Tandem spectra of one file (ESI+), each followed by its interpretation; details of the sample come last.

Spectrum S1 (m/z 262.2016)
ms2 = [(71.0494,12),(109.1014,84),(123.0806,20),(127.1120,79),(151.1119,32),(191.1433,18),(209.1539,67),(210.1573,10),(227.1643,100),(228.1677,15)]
Ion C13H28NO4+, likely [M+NH4]+ of C13H24O4; structure open. Confidence 0.99. RT = 169 s.
Structure candidates for C13H24O4 [M+NH4]+, most likely first: CC(=O)CCC(O)C1(C)CCC(C(C)(C)O)O1: 11%; other: 89%
Assigned peaks: 71.0494 = C4H7O+; 109.1014 = C8H13+; 123.0806 = C8H11O+; 127.1120 = C8H15O+; 151.1119 = C10H15O+; 191.1433 = C13H19O+ (loss of H9NO3); 209.1539 = C13H21O2+ (loss of 2 H2O + NH3); 227.1643 = C13H23O3+ (loss of H2O + NH3)

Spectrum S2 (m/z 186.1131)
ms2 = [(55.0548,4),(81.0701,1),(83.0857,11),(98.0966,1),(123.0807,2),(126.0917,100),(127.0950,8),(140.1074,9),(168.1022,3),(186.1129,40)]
Ion formula C9H16NO3+; adduct and structure open. Confidence 0.99. RT = 157 s.
Assigned peaks: 55.0548 = C4H7+; 83.0857 = C6H11+; 126.0917 = C7H12NO+ (loss of C2H4O2); 140.1074 = C8H14NO+ (loss of CH2O2); 186.1129 = precursor

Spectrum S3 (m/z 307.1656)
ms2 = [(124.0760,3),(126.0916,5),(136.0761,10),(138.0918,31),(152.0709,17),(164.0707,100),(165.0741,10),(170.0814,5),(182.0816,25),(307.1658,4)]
Ion formula C16H23N2O4+; adduct and structure open. Confidence 0.99. RT = 170 s.
Assigned peaks: 126.0916 = C7H12NO+; 136.0761 = C8H10NO+; 138.0918 = C8H12NO+; 152.0709 = C8H10NO2+; 164.0707 = C9H10NO2+; 170.0814 = C8H12NO3+; 182.0816 = C9H12NO3+; 307.1658 = precursor

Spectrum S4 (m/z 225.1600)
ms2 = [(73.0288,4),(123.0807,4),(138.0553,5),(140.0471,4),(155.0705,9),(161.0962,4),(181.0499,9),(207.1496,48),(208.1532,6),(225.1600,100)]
Ion C12H21N2O2+, likely [M+H]+ of C12H20N2O2; structure open. Confidence 0.94. RT = 145 s.
Assigned peaks: 73.0288 = C3H5O2+; 123.0807 = C8H11O+; 138.0553 = C7H8NO2+ (loss of C5H13N); 161.0962 = C11H13O+ (loss of CH8N2O); 207.1496 = C12H19N2O+ (loss of H2O); 225.1600 = precursor

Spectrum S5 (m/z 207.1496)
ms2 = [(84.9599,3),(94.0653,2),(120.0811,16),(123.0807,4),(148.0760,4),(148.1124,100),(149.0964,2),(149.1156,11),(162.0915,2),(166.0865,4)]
Ion formula C12H19N2O+; adduct and structure open. Confidence 0.98. RT = 162 s.
Assigned peaks: 120.0811 = C8H10N+ (loss of C4H9NO); 148.0760 = C9H10NO+ (loss of C3H9N); 148.1124 = C10H14N+ (loss of C2H5NO)

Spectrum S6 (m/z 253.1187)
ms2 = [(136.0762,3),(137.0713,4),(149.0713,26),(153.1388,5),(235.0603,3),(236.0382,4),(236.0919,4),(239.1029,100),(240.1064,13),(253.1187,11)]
Ion C12H17N2O4+, likely [M+H]+ of C12H16N2O4; structure open. Confidence 0.90. RT = 157 s.
Assigned peaks: 149.0713 = C8H9N2O+; 153.1388 = C9H17N2+ (loss of C3O4); 236.0919 = C12H14NO4+ (loss of NH3); 239.1029 = C11H15N2O4+ (loss of CH2); 253.1187 = precursor

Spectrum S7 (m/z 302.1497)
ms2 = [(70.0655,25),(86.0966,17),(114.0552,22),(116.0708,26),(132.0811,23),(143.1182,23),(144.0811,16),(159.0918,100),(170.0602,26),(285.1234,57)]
C16H19N3O3, [M+H]+: trp-pro or an isomer (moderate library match). NC(Cc1c[nH]c2ccccc12)C(=O)N1CCCC1C(=O)O. (Organic acids and derivatives > Carboxylic acids and derivatives). RT = 151 s.
Assigned peaks: 132.0811 = C9H10N+; 144.0811 = C10H10N+; 159.0918 = C10H11N2+; 170.0602 = C11H8NO+; 285.1234 = C16H17N2O3+ (loss of NH3)

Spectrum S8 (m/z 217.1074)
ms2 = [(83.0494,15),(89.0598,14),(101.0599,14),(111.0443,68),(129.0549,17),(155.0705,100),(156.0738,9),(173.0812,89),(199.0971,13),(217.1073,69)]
Ion formula C10H17O5+; adduct and structure open. Confidence 0.99. RT = 164 s.
Assigned peaks: 83.0494 = C5H7O+; 89.0598 = C4H9O2+; 101.0599 = C5H9O2+; 111.0443 = C6H7O2+; 129.0549 = C6H9O3+ (loss of C4H8O2); 155.0705 = C8H11O3+ (loss of C2H6O2); 173.0812 = C8H13O4+ (loss of C2H4O); 199.0971 = C10H15O4+ (loss of H2O); 217.1073 = precursor

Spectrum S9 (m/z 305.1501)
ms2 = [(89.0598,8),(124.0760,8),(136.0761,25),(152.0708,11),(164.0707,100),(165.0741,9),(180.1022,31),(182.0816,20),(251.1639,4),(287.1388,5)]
Ion formula C16H21N2O4+; adduct and structure open. Likely class: Pyridines and derivatives. Confidence 1.00. RT = 166 s.
Assigned peaks: 124.0760 = C7H10NO+; 136.0761 = C8H10NO+; 152.0708 = C8H10NO2+; 164.0707 = C9H10NO2+; 180.1022 = C10H14NO2+; 182.0816 = C9H12NO3+; 287.1388 = C16H19N2O3+ (loss of H2O)

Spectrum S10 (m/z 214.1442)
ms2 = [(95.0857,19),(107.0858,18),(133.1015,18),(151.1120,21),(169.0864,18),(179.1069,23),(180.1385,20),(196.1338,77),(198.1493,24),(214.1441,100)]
Ion formula C11H20NO3+; adduct and structure open. Confidence 1.00. RT = 153 s.
Assigned peaks: 95.0857 = C7H11+; 107.0858 = C8H11+; 133.1015 = C10H13+ (loss of CH7NO3); 151.1120 = C10H15O+ (loss of CH5NO2); 169.0864 = C9H13O3+ (loss of C2H7N); 179.1069 = C11H15O2+ (loss of H2O + NH3); 196.1338 = C11H18NO2+ (loss of H2O); 214.1441 = precursor

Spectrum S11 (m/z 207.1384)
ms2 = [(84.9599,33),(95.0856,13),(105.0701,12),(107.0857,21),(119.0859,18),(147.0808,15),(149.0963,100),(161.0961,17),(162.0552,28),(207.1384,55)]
Ion formula C13H19O2+; adduct and structure open. Confidence 1.00. RT = 146 s.
Assigned peaks: 95.0856 = C7H11+; 105.0701 = C8H9+; 107.0857 = C8H11+; 119.0859 = C9H11+ (loss of C4H8O2); 147.0808 = C10H11O+ (loss of C3H8O); 149.0963 = C10H13O+ (loss of C3H6O); 161.0961 = C11H13O+ (loss of C2H6O); 207.1384 = precursor

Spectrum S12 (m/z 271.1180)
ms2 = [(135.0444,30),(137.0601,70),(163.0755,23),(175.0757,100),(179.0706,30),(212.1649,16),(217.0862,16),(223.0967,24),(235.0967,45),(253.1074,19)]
Ion formula C13H19O6+; adduct and structure open. Confidence 1.00. RT = 155 s.
Assigned peaks: 135.0444 = C8H7O2+; 137.0601 = C8H9O2+; 163.0755 = C10H11O2+; 175.0757 = C11H11O2+ (loss of C2H8O4); 179.0706 = C10H11O3+ (loss of C3H8O3); 217.0862 = C13H13O3+ (loss of 3 H2O); 223.0967 = C12H15O4+ (loss of CH4O2); 235.0967 = C13H15O4+ (loss of 2 H2O); 253.1074 = C13H17O5+ (loss of H2O)

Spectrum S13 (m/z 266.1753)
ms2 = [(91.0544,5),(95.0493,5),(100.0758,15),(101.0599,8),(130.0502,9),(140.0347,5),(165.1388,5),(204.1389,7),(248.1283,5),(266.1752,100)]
Ion formula C15H24NO3+; adduct and structure open. Confidence 1.00. RT = 151 s.
Assigned peaks: 91.0544 = C7H7+; 95.0493 = C6H7O+; 100.0758 = C5H10NO+; 101.0599 = C5H9O2+; 130.0502 = C5H8NO3+; 140.0347 = C6H6NO3+; 204.1389 = C13H18NO+ (loss of C2H6O2); 266.1752 = precursor

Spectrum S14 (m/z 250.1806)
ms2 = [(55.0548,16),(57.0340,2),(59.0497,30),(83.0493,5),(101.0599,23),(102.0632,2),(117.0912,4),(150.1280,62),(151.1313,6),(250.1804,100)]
Ion formula C15H24NO2+; adduct and structure open. Confidence 1.00. RT = 165 s.
Assigned peaks: 55.0548 = C4H7+; 59.0497 = C3H7O+; 83.0493 = C5H7O+; 101.0599 = C5H9O2+; 117.0912 = C6H13O2+; 150.1280 = C10H16N+; 250.1804 = precursor

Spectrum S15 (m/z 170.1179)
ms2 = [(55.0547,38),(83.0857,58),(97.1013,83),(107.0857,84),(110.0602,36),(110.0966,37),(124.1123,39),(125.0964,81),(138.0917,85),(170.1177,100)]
Ion formula C9H16NO2+; adduct and structure open. Confidence 1.00. RT = 152 s.
Assigned peaks: 55.0547 = C4H7+; 83.0857 = C6H11+ (loss of C3H5NO2); 97.1013 = C7H13+ (loss of C2H3NO2); 107.0857 = C8H11+ (loss of CH5NO2); 110.0602 = C6H8NO+ (loss of C3H8O); 110.0966 = C7H12N+ (loss of C2H4O2); 124.1123 = C8H14N+ (loss of CH2O2); 125.0964 = C8H13O+ (loss of CH3NO); 138.0917 = C8H12NO+ (loss of CH4O); 170.1177 = precursor

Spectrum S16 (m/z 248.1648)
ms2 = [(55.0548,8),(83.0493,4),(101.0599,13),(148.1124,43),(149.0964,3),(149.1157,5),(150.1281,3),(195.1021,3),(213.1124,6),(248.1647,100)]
Ion formula C15H22NO2+; adduct and structure open. Confidence 1.00. RT = 149 s.
Assigned peaks: 55.0548 = C4H7+; 83.0493 = C5H7O+; 101.0599 = C5H9O2+; 148.1124 = C10H14N+; 149.0964 = C10H13O+ (loss of C5H9NO); 150.1281 = C10H16N+ (loss of C5H6O2); 248.1647 = precursor

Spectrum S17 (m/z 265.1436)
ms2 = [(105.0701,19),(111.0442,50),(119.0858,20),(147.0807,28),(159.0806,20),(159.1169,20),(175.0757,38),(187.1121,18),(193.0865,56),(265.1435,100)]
Ion formula C15H21O4+; adduct and structure open. Confidence 1.00. RT = 149 s.
Assigned peaks: 105.0701 = C8H9+; 111.0442 = C6H7O2+; 119.0858 = C9H11+; 147.0807 = C10H11O+; 159.0806 = C11H11O+; 159.1169 = C12H15+; 175.0757 = C11H11O2+ (loss of C4H10O2); 187.1121 = C13H15O+ (loss of C2H6O3); 193.0865 = C11H13O3+ (loss of C4H8O); 265.1435 = precursor

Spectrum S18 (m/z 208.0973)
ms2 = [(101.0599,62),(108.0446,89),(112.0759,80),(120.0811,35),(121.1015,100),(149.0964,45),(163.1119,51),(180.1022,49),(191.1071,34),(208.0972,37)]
Ion formula C11H14NO3+; adduct and structure open. Confidence 0.98. RT = 155 s.
Assigned peaks: 101.0599 = C5H9O2+; 108.0446 = C6H6NO+; 112.0759 = C6H10NO+ (loss of C5H4O2); 120.0811 = C8H10N+ (loss of C3H4O3); 121.1015 = C9H13+ (loss of C2HNO3); 149.0964 = C10H13O+ (loss of CHNO2); 180.1022 = C10H14NO2+ (loss of CO); 208.0972 = precursor

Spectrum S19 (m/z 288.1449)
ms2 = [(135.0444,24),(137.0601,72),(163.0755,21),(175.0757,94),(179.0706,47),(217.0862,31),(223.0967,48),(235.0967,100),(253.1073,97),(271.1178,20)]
Ion C13H22NO6+, likely [M+NH4]+ of C13H18O6; structure open. Confidence 0.95. RT = 155 s.
Assigned peaks: 135.0444 = C8H7O2+; 137.0601 = C8H9O2+; 163.0755 = C10H11O2+; 175.0757 = C11H11O2+; 179.0706 = C10H11O3+; 217.0862 = C13H13O3+ (loss of H9NO3); 223.0967 = C12H15O4+ (loss of CH7NO2); 235.0967 = C13H15O4+ (loss of 2 H2O + NH3); 253.1073 = C13H17O5+ (loss of H2O + NH3); 271.1178 = C13H19O6+ (loss of NH3)

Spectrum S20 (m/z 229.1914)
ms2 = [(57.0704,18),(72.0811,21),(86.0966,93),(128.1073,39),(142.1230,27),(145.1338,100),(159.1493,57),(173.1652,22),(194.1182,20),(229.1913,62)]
Ion C12H25N2O2+, likely [M+H]+ of C12H24N2O2; structure open. Likely class: Carboximidic acids and derivatives. Confidence 0.94. RT = 155 s.
Structure candidates for C12H24N2O2 [M+H]+, most likely first: CCCCC(=O)NCCCCCNC(C)=O (in silico): 8%; CC(=O)NCCCCCNC(=O)CC(C)C (in silico): 4%; other: 88%
Assigned peaks: 57.0704 = C4H9+; 72.0811 = C4H10N+; 86.0966 = C5H12N+; 128.1073 = C7H14NO+; 142.1230 = C8H16NO+ (loss of C4H9NO); 145.1338 = C7H17N2O+ (loss of C5H8O); 159.1493 = C8H19N2O+ (loss of C4H6O); 173.1652 = C9H21N2O+ (loss of C3H4O); 229.1913 = precursor

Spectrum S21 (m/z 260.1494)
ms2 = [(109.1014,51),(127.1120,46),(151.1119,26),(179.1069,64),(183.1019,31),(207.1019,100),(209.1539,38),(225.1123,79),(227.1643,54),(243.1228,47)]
Ion C12H22NO5+, likely [M+NH4]+ of C12H18O5; structure open. Confidence 0.94. RT = 168 s.
Assigned peaks: 109.1014 = C8H13+; 127.1120 = C8H15O+; 151.1119 = C10H15O+; 179.1069 = C11H15O2+ (loss of CH7NO3); 183.1019 = C10H15O3+ (loss of C2H7NO2); 207.1019 = C12H15O3+ (loss of 2 H2O + NH3); 225.1123 = C12H17O4+ (loss of H2O + NH3); 243.1228 = C12H19O5+ (loss of NH3)

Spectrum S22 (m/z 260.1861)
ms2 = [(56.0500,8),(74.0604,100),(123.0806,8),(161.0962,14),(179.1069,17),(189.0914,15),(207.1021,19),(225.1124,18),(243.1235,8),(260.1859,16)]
Ion formula C13H26NO4+; adduct and structure open. Confidence 0.95. RT = 146 s.
Assigned peaks: 123.0806 = C8H11O+; 161.0962 = C11H13O+ (loss of C2H13NO3); 179.1069 = C11H15O2+ (loss of C2H11NO2); 260.1859 = precursor

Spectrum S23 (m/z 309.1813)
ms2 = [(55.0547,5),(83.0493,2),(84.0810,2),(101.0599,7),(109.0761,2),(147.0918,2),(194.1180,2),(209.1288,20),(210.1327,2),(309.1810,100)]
Ion formula probably C16H25N2O4+. Confidence 0.58. RT = 145 s.
Assigned peaks: 55.0547 = C4H7+; 83.0493 = C5H7O+; 84.0810 = C5H10N+; 101.0599 = C5H9O2+; 109.0761 = C6H9N2+; 147.0918 = C9H11N2+; 194.1180 = C11H16NO2+; 209.1288 = C11H17N2O2+; 309.1810 = precursor

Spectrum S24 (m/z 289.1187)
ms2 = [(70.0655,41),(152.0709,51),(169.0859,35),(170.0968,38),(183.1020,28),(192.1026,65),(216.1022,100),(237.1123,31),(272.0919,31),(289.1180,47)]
Ion C15H17N2O4+, likely [M+H]+ of C15H16N2O4; structure open. Confidence 0.79. RT = 146 s.
Assigned peaks: 70.0655 = C4H8N+; 152.0709 = C8H10NO2+; 169.0859 = C9H13O3+; 170.0968 = C12H12N+; 192.1026 = C11H14NO2+ (loss of C4H3NO2); 216.1022 = C13H14NO2+ (loss of C2H3NO2); 272.0919 = C15H14NO4+ (loss of NH3); 289.1180 = precursor

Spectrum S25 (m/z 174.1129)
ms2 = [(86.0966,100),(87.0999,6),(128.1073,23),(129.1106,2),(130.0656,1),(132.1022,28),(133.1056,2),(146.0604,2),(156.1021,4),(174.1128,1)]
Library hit: N-acetyl-l-leucine; C8H15NO3; [M+H]+; CC(=O)NC(CC(C)C)C(=O)O. A positional isomer or stereoisomer could give the same spectrum. (Carboxylic acids and derivatives). RT = 147 s.
Assigned peaks: 86.0966 = C5H12N+ (loss of C3H4O3); 128.1073 = C7H14NO+ (loss of CH2O2); 132.1022 = C6H14NO2+ (loss of C2H2O); 156.1021 = C8H14NO2+ (loss of H2O); 174.1128 = precursor

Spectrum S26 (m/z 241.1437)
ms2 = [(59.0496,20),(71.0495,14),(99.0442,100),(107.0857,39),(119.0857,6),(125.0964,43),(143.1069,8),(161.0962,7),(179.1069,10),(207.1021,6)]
Ion C13H21O4+, likely [M+H]+ of C13H20O4; structure open. Confidence 0.86. RT = 164 s.
Structure candidates for C13H20O4 [M+H]+, most likely first: 6,6-dimethylundecane-2,5,7,10-tetrone, CC(=O)CCC(=O)C(C)(C)C(=O)CCC(C)=O (in silico): 13%; tridecane-2,5,9,12-tetrone, CC(=O)CCC(=O)CCCC(=O)CCC(C)=O: 8%; CC12CCC3(OO1)C(C)(C)CCC(=O)C3(C)O2: 3%; other: 76%
Assigned peaks: 59.0496 = C3H7O+; 71.0495 = C4H7O+; 99.0442 = C5H7O2+; 107.0857 = C8H11+; 119.0857 = C9H11+; 125.0964 = C8H13O+; 143.1069 = C8H15O2+ (loss of C5H6O2); 161.0962 = C11H13O+ (loss of C2H8O3); 179.1069 = C11H15O2+ (loss of C2H6O2); 207.1021 = C12H15O3+ (loss of CH6O)

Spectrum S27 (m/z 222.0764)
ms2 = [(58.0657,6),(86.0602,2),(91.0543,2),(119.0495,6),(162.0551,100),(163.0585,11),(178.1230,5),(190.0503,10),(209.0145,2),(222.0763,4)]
Ion C11H12NO4+, likely [M+H]+ of C11H11NO4; structure open. Confidence 0.94. RT = 164 s.
Assigned peaks: 58.0657 = C3H8N+; 119.0495 = C8H7O+; 162.0551 = C9H8NO2+ (loss of C2H4O2); 190.0503 = C10H8NO3+ (loss of CH4O); 222.0763 = precursor

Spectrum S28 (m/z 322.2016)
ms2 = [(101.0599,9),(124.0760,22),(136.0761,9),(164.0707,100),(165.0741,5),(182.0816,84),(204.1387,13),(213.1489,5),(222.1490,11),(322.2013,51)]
Ion formula C18H28NO4+; adduct and structure open. Confidence 1.00. RT = 161 s.
Assigned peaks: 101.0599 = C5H9O2+; 124.0760 = C7H10NO+; 136.0761 = C8H10NO+; 164.0707 = C9H10NO2+; 182.0816 = C9H12NO3+; 204.1387 = C13H18NO+; 213.1489 = C12H21O3+; 222.1490 = C13H20NO2+; 322.2013 = precursor

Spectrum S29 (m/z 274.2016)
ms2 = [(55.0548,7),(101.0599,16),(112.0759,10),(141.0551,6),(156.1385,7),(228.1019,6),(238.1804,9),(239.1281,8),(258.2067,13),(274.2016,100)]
Ion C14H28NO4+, likely [M+H]+ of C14H27NO4; structure open. Confidence 0.89. RT = 157 s.
Structure candidates for C14H27NO4 [M+H]+, most likely first: O=C(O)CCCCCCCCNCCCCC(=O)O (in silico): 9%; 9-[(2-methylpropan-2-yl)oxycarbonylamino]nonanoic acid, CC(C)(C)OC(=O)NCCCCCCCCC(=O)O: 4%; other: 87%
Assigned peaks: 55.0548 = C4H7+; 101.0599 = C5H9O2+; 112.0759 = C6H10NO+; 141.0551 = C7H9O3+; 156.1385 = C9H18NO+; 238.1804 = C14H24NO2+ (loss of 2 H2O); 274.2016 = precursor

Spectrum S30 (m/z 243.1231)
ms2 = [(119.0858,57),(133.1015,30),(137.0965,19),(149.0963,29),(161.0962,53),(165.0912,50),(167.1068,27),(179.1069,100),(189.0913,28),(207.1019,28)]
Ion C12H19O5+, likely [M+H]+ of C12H18O5; structure open. Confidence 0.93. RT = 162 s.
Assigned peaks: 119.0858 = C9H11+; 133.1015 = C10H13+; 137.0965 = C9H13O+; 149.0963 = C10H13O+ (loss of C2H6O4); 161.0962 = C11H13O+ (loss of CH6O4); 165.0912 = C10H13O2+ (loss of C2H6O3); 167.1068 = C10H15O2+ (loss of C2H4O3); 179.1069 = C11H15O2+ (loss of CH2O2 + H2O); 189.0913 = C12H13O2+ (loss of 3 H2O); 207.1019 = C12H15O3+ (loss of 2 H2O)

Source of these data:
Organism or sample type: Homo sapiens
MS platform: Q Exactive
Study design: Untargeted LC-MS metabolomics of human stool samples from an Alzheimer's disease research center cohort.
Material: stool
Dataset: U19 Stanford ADRC Samples
MassIVE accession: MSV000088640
